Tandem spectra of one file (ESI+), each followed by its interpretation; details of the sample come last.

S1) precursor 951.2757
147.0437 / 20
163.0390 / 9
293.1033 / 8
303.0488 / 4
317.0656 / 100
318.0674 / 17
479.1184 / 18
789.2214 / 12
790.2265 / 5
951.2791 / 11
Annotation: Composition C43H51O24+; not identified further. Retention 4.3 min.
Peak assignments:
m/z 147.0437 C9H7O2+
m/z 163.0390 C9H7O3+
m/z 293.1033 C15H17O6+
m/z 303.0488 C15H11O7+
m/z 317.0656 C16H13O7+
m/z 479.1184 C22H23O12+
m/z 789.2214 C37H41O19+
m/z 951.2791 C43H51O24+ precursor

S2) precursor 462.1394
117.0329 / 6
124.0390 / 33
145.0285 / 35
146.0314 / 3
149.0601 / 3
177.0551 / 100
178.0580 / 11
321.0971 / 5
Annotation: Likely formula C22H23NO10 ([M+H]+, ion C22H24NO10+). Retention 4.4 min.
Peak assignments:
m/z 117.0329 C8H5O+
m/z 124.0390 C6H6NO2+
m/z 145.0285 C9H5O2+
m/z 177.0551 C10H9O3+
m/z 321.0971 C16H17O7+
Candidates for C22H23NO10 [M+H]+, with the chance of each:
COc1cc(C=CC(=O)OCC2OC(OC(=O)c3cccnc3)C(O)C(O)C2O)ccc1O (in silico): 10%
COc1cc(C=CC(=O)OCC2OC([n+]3cccc(C(=O)[O-])c3)C(O)C(O)C2O)ccc1O (in silico): 6%
other: 84%

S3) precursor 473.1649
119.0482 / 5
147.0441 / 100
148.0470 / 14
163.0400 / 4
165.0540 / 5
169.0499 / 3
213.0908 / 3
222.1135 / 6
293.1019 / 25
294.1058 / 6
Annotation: Likely formula C21H28O12 ([M+H]+, ion C21H29O12+). Retention 4.4 min.
Peak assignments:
m/z 119.0482 C8H7O+
m/z 147.0441 C9H7O2+
m/z 165.0540 C9H9O3+
m/z 293.1019 C15H17O6+
Candidates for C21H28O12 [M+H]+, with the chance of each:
CC1OC(OCC2OC(O)C(O)C(O)C2O)C(O)C(O)C1OC(=O)C=Cc1ccc(O)cc1 (in silico): 10%
CC1OC(OCC2OC(O)C(O)C(O)C2O)C(OC(=O)C=Cc2ccc(O)cc2)C(O)C1O (in silico): 5%
other: 85%

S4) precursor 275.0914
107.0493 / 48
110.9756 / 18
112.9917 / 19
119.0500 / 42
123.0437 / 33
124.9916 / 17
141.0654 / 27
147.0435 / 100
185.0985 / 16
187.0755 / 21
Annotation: Composition C15H15O5+; not identified further. Retention 4.5 min.
Peak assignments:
m/z 107.0493 C7H7O+
m/z 119.0500 C8H7O+
m/z 123.0437 C7H7O2+
m/z 147.0435 C9H7O2+
m/z 187.0755 C12H11O2+

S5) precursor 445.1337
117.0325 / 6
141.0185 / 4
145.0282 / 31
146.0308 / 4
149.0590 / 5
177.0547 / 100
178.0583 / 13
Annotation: Likely formula C19H24O12 ([M+H]+, ion C19H25O12+). Retention 4.5 min.
Peak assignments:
m/z 117.0325 C8H5O+
m/z 141.0185 C6H5O4+
m/z 145.0282 C9H5O2+
m/z 149.0590 C9H9O2+
m/z 177.0547 C10H9O3+

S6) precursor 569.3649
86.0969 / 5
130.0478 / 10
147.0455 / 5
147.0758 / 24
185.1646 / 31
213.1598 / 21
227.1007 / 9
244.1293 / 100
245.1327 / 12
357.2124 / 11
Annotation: Likely formula C27H48N6O7 ([M+H]+, ion C27H49N6O7+). Retention 4.6 min.
Peak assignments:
m/z 86.0969 C5H12N+
m/z 147.0758 C5H11N2O3+
m/z 185.1646 C10H21N2O+
m/z 213.1598 C11H21N2O2+
m/z 244.1293 C10H18N3O4+
m/z 357.2124 C16H29N4O5+

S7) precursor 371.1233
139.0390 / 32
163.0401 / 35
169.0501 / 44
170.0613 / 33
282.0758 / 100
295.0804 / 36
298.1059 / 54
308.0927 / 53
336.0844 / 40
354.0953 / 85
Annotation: Tentative composition C19H19N2O6+. Retention 4.7 min.
Peak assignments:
m/z 139.0390 C7H7O3+
m/z 163.0401 C9H7O3+
m/z 169.0501 C8H9O4+
m/z 170.0613 C11H8NO+
m/z 282.0758 C16H12NO4+
m/z 298.1059 C17H16NO4+
m/z 308.0927 C18H14NO4+
m/z 336.0844 C19H14NO5+
m/z 354.0953 C19H16NO6+

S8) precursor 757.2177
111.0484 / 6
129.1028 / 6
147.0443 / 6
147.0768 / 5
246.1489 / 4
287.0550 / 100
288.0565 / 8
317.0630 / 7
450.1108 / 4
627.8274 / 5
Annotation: Composition C33H41O20+; not identified further. Retention 4.7 min.
Peak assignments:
m/z 147.0443 C9H7O2+
m/z 287.0550 C15H11O6+
m/z 317.0630 C16H13O7+

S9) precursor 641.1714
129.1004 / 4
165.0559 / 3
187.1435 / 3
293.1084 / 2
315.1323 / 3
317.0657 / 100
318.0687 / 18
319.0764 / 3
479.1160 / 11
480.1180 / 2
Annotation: Composition C28H33O17+; not identified further. Retention 4.7 min.
Peak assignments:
m/z 317.0657 C16H13O7+
m/z 479.1160 C22H23O12+

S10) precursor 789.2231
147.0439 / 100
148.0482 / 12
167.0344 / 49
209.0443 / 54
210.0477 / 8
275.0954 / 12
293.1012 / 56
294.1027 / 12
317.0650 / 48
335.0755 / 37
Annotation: Likely formula C37H40O19 ([M+H]+, ion C37H41O19+). Retention 4.8 min.
Peak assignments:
m/z 147.0439 C9H7O2+
m/z 167.0344 C8H7O4+
m/z 209.0443 C10H9O5+
m/z 275.0954 C8H19O10+
m/z 293.1012 C15H17O6+
m/z 317.0650 C16H13O7+
m/z 335.0755 C16H15O8+

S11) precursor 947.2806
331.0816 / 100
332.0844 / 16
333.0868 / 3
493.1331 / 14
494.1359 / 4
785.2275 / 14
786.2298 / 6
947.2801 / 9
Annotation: Composition C44H51O23+; not identified further. Retention 4.9 min.
Peak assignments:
m/z 331.0816 C17H15O7+
m/z 493.1331 C23H25O12+
m/z 785.2275 C38H41O18+
m/z 947.2801 C44H51O23+ precursor

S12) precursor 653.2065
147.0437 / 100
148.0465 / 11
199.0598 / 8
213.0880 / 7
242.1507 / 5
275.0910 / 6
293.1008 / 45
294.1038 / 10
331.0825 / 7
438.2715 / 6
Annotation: Likely formula C30H36O16 ([M+H]+, ion C30H37O16+). Retention 4.9 min.
Peak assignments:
m/z 147.0437 C9H7O2+
m/z 199.0598 C9H11O5+
m/z 275.0910 C15H15O5+
m/z 293.1008 C15H17O6+
m/z 331.0825 C17H15O7+

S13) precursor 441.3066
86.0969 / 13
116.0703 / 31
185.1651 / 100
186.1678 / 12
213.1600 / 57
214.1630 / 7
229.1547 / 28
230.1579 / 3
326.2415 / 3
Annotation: Likely formula C22H40N4O5 ([M+H]+, ion C22H41N4O5+). Retention 5.0 min.
Peak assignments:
m/z 86.0969 C5H12N+
m/z 116.0703 C5H10NO2+
m/z 185.1651 C10H21N2O+
m/z 213.1600 C11H21N2O2+
m/z 229.1547 C11H21N2O3+

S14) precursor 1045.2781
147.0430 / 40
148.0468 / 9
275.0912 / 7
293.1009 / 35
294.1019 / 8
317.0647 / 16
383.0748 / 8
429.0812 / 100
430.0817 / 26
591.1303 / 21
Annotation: Composition C48H53O26+; not identified further. Retention 5.1 min.
Peak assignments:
m/z 147.0430 C9H7O2+
m/z 275.0912 C15H15O5+
m/z 293.1009 C15H17O6+
m/z 317.0647 C16H13O7+
m/z 383.0748 C20H15O8+
m/z 429.0812 C21H17O10+

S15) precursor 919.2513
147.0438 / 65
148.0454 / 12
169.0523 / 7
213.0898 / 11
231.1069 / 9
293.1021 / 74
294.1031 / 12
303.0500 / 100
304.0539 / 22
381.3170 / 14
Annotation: Composition C42H47O23+; not identified further. Retention 5.4 min.
Peak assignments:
m/z 147.0438 C9H7O2+
m/z 213.0898 C14H13O2+
m/z 293.1021 C15H17O6+
m/z 303.0500 C15H11O7+

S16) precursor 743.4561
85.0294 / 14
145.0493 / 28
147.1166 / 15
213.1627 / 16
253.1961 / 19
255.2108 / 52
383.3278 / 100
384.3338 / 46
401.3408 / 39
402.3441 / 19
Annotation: Composition C39H67O13+; not identified further. Retention 5.6 min.
Peak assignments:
m/z 85.0294 C4H5O2+
m/z 145.0493 C6H9O4+
m/z 147.1166 C11H15+
m/z 213.1627 C16H21+
m/z 253.1961 C19H25+
m/z 255.2108 C19H27+
m/z 383.3278 C27H43O+
m/z 401.3408 C27H45O2+

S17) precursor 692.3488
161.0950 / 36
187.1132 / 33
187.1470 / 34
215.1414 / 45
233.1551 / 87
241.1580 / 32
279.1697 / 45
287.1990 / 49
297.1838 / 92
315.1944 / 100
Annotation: Likely formula C32H50O15 ([M+NH4]+, ion C32H54NO15+). Retention 5.9 min.
Peak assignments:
m/z 161.0950 C11H13O+
m/z 187.1470 C14H19+
m/z 215.1414 C15H19O+
m/z 233.1551 C15H21O2+
m/z 241.1580 C17H21O+
m/z 287.1990 C19H27O2+
m/z 297.1838 C20H25O2+
m/z 315.1944 C20H27O3+

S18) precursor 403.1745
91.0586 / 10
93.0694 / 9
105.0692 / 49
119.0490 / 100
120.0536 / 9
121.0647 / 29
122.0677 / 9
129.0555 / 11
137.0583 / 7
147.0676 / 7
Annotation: Likely formula C22H26O7 ([M+H]+, ion C22H27O7+). Likely class: Benzene and substituted derivatives. Retention 7.2 min.
Peak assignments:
m/z 93.0694 C7H9+
m/z 105.0692 C8H9+
m/z 119.0490 C8H7O+
m/z 121.0647 C8H9O+
m/z 129.0555 C6H9O3+
m/z 137.0583 C8H9O2+
Candidates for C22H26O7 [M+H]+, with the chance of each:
Cc1ccc(C2OC3COC(c4ccc(CO)cc4)OC3C(C(O)CO)O2)cc1 (in silico): 6%
Cc1ccc(C2OCC3OC(c4ccc(CO)cc4)OC(C(O)CO)C3O2)cc1 (in silico): 4%
Cc1ccc(C(=O)OCC(O)C(O)C(O)C2COC(c3ccc(C)cc3)O2)cc1 (in silico): 4%
other: 86%

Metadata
Organism: Solanum tuberosum
Instrument: maXis Impact
Preparation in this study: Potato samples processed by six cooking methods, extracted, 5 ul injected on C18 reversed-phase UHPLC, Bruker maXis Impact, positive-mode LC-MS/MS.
Study design: Metabolites of potato tubers were profiled by C18 LC-MS/MS in positive mode. Six potato types with white, red or purple flesh were compared after six processing methods (raw, baked, fried, chipped, microwaved, steamed), with three replicates each.
Flesh color: Purple
Method: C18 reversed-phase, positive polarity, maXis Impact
Treatment: Microwaved
Strain: Purple Majesty
Material: potato tuber
Project: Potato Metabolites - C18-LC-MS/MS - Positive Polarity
Tags: Potato metabolites
